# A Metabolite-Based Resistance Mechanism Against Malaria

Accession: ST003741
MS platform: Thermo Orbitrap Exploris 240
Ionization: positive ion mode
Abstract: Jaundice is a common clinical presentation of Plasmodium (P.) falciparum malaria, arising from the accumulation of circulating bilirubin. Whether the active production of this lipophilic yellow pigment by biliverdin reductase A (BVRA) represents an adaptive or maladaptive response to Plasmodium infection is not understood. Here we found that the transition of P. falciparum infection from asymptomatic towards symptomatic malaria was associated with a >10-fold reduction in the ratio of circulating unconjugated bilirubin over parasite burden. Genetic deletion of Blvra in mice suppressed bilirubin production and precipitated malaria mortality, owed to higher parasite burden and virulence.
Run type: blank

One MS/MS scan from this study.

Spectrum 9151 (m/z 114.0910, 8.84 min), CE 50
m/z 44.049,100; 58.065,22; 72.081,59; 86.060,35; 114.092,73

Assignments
9151 (114.0910): The ion is C6H12NO+.
Fragment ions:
- 44.049 C2H6N+ loss of C4H6O
- 58.065 C3H8N+ loss of C3H4O
- 72.081 C4H10N+ loss of C2H2O
- 86.060 C4H8NO+ loss of C2H4
- 114.092 C6H12NO+ (precursor)
